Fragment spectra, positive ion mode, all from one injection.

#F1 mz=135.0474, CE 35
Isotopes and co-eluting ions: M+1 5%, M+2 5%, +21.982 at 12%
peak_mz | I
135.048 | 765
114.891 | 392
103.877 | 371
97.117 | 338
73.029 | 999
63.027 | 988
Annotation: Unknown. RT 18.3 min.

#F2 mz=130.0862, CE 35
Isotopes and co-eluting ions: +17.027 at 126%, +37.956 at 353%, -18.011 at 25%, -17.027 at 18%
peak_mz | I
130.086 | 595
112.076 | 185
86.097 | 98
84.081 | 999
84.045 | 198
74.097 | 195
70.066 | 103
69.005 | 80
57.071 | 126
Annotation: Ion C6H12NO2+, likely [M+H]+ of C6H11NO2; structure open. Class: Carboxylic acids and derivatives. RT 18.2 min.
Peaks:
  m/z 130.086 C6H12NO2+ precursor
  m/z 112.076 C6H10NO+
  m/z 86.097 C5H12N+
  m/z 84.081 C5H10N+
  m/z 84.045 C4H6NO+
  m/z 74.097 C4H12N+
  m/z 70.066 C4H8N+
  m/z 57.071 C4H9+

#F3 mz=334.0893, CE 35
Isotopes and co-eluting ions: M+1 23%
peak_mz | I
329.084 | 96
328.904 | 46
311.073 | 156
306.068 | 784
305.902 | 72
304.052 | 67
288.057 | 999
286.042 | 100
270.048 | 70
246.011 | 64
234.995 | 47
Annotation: Not annotated. RT 18.4 min.

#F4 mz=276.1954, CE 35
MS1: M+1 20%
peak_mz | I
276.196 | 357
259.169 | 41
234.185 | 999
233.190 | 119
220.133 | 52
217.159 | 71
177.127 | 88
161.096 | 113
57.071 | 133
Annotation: Composition C17H26NO2+; not identified further. RT 18.6 min.
Peaks:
  m/z 276.196 C17H26NO2+ precursor
  m/z 259.169 C17H23O2+
  m/z 234.185 C15H24NO+
  m/z 233.190 C16H25O+
  m/z 220.133 C13H18NO2+
  m/z 217.159 C15H21O+
  m/z 177.127 C12H17O+
  m/z 161.096 C11H13O+
  m/z 57.071 C4H9+

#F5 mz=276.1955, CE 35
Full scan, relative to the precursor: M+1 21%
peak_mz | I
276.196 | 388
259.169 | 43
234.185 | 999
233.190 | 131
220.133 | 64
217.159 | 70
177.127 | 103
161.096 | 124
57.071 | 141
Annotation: Composition C17H26NO2+; not identified further. RT 18.0 min.
Peaks:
  m/z 276.196 C17H26NO2+ precursor
  m/z 234.185 C15H24NO+
  m/z 233.190 C16H25O+
  m/z 220.133 C13H18NO2+
  m/z 217.159 C15H21O+
  m/z 177.127 C12H17O+
  m/z 161.096 C11H13O+
  m/z 57.071 C4H9+

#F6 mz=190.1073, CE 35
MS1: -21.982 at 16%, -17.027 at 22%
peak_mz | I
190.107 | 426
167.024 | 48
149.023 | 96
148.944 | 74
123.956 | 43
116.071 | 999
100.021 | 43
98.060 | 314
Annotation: Composition C8H16NO4+; not identified further. Class: Carboxylic acids and derivatives. RT 18.3 min.
Peaks:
  m/z 190.107 C8H16NO4+ precursor
  m/z 116.071 C5H10NO2+
  m/z 98.060 C5H8NO+

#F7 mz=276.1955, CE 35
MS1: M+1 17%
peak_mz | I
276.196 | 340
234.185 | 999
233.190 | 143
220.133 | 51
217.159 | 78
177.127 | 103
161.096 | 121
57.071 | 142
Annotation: Composition C17H26NO2+; not identified further. RT 18.4 min.
Peaks:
  m/z 276.196 C17H26NO2+ precursor
  m/z 234.185 C15H24NO+
  m/z 233.190 C16H25O+
  m/z 220.133 C13H18NO2+
  m/z 217.159 C15H21O+
  m/z 177.127 C12H17O+
  m/z 161.096 C11H13O+
  m/z 57.071 C4H9+

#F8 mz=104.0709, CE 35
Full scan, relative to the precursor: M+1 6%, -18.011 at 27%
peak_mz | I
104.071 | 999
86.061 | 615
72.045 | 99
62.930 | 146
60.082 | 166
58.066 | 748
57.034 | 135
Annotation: Ion C4H10NO2+, likely [M+H]+ of C4H9NO2; structure open. Class: Carboxylic acids and derivatives. RT 18.2 min.
Peaks:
  m/z 104.071 C4H10NO2+ precursor
  m/z 86.061 C4H8NO+
  m/z 72.045 C3H6NO+
  m/z 60.082 C3H10N+
  m/z 58.066 C3H8N+
  m/z 57.034 C3H5O+
Structure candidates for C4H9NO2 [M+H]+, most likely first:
  3-aminoisobutanoic acid, CC(CN)C(=O)O, p=46%
  none of these, p=54%

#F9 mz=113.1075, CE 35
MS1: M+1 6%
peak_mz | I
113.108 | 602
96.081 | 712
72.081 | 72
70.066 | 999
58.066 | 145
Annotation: Ion C6H13N2+, likely [M+H]+ of C6H12N2; structure open. RT 18.1 min.
Peaks:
  m/z 113.108 C6H13N2+ precursor
  m/z 96.081 C6H10N+
  m/z 72.081 C4H10N+
  m/z 70.066 C4H8N+
  m/z 58.066 C3H8N+

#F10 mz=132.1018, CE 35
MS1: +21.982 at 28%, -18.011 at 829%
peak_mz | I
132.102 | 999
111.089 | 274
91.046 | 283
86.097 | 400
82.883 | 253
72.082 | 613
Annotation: Composition C6H14NO2+; not identified further. Class: Carboxylic acids and derivatives. RT 18.0 min.
Peaks:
  m/z 132.102 C6H14NO2+ precursor
  m/z 86.097 C5H12N+
  m/z 72.082 C4H10N+

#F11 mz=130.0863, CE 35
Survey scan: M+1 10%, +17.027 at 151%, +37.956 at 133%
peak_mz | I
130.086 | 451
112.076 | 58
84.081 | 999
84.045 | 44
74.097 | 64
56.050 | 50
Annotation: Composition C6H12NO2+; not identified further. Class: Carboxylic acids and derivatives. RT 18.4 min.
Peaks:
  m/z 130.086 C6H12NO2+ precursor
  m/z 112.076 C6H10NO+
  m/z 84.081 C5H10N+
  m/z 84.045 C4H6NO+
  m/z 74.097 C4H12N+
  m/z 56.050 C3H6N+

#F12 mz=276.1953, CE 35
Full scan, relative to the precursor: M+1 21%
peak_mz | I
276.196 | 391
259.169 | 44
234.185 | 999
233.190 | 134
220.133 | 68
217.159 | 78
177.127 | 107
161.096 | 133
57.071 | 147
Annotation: Composition C17H26NO2+; not identified further. RT 18.2 min.
Peaks:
  m/z 276.196 C17H26NO2+ precursor
  m/z 259.169 C17H23O2+
  m/z 234.185 C15H24NO+
  m/z 233.190 C16H25O+
  m/z 220.133 C13H18NO2+
  m/z 217.159 C15H21O+
  m/z 177.127 C12H17O+
  m/z 161.096 C11H13O+
  m/z 57.071 C4H9+

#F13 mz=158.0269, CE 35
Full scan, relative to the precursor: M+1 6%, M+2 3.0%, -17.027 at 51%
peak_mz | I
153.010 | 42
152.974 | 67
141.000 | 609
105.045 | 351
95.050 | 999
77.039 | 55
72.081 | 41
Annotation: Benzenesulfonamide, C6H7NO2S, [M+H]+, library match (level 2). SMILES c1cccc(S(=N)(=O)O)c1. RT 18.2 min.
Peaks:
  m/z 141.000 C6H5O2S+
  m/z 95.050 C6H7O+
  m/z 77.039 C6H5+ phenyl

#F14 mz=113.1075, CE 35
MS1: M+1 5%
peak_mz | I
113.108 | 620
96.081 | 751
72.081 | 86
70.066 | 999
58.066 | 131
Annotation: Ion C6H13N2+, likely [M+H]+ of C6H12N2; structure open. RT 18.4 min.
Peaks:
  m/z 113.108 C6H13N2+ precursor
  m/z 96.081 C6H10N+
  m/z 72.081 C4H10N+
  m/z 70.066 C4H8N+
  m/z 58.066 C3H8N+

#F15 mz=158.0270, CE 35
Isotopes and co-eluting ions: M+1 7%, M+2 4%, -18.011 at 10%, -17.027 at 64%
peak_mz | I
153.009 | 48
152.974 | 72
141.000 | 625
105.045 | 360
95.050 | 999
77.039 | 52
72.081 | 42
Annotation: Neutral formula C6H7NO2S ([M+H]+); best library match Benzenesulfonamide, SMILES N=S(=O)(O)c1ccccc1. RT 18.4 min.
Peaks:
  m/z 141.000 C6H5O2S+
  m/z 95.050 C6H7O+
  m/z 77.039 C6H5+ phenyl

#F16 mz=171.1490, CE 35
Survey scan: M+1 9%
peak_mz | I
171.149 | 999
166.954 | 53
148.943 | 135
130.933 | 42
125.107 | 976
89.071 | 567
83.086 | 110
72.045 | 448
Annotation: Ion C9H19N2O+, likely [M+H]+ of C9H18N2O; structure open. RT 18.5 min.
Peaks:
  m/z 171.149 C9H19N2O+ precursor
  m/z 125.107 C7H13N2+
  m/z 89.071 C3H9N2O+
  m/z 83.086 C6H11+
  m/z 72.045 C3H6NO+

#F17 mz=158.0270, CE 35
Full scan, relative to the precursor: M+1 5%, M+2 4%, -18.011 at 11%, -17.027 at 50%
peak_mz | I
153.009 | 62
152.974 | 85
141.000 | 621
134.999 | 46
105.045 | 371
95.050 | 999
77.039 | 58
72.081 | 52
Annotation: Benzenesulfonamide, C6H7NO2S, [M+H]+, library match (level 2). SMILES N=S(=O)(O)c1ccccc1. RT 18.1 min.
Peaks:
  m/z 141.000 C6H5O2S+
  m/z 95.050 C6H7O+
  m/z 77.039 C6H5+ phenyl

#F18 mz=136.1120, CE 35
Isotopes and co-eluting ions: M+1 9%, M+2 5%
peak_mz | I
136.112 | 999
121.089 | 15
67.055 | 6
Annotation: Composition C9H14N+; not identified further. RT 17.9 min.
Peaks:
  m/z 136.112 C9H14N+ precursor
  m/z 121.089 C8H11N+•
  m/z 67.055 C5H7+

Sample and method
Instrument: Q Exactive
Run details: setting: Puget Sound seawater, 8 m depth, summer; treatment: 13C7,15N-labelled homarine; dose: 90 nM; material: marine particulate matter on filter; latitude and longitude as deposited: 48.15 N, 123.01 W; time: 48 hours; method: HILIC positive mode DDA
Dataset: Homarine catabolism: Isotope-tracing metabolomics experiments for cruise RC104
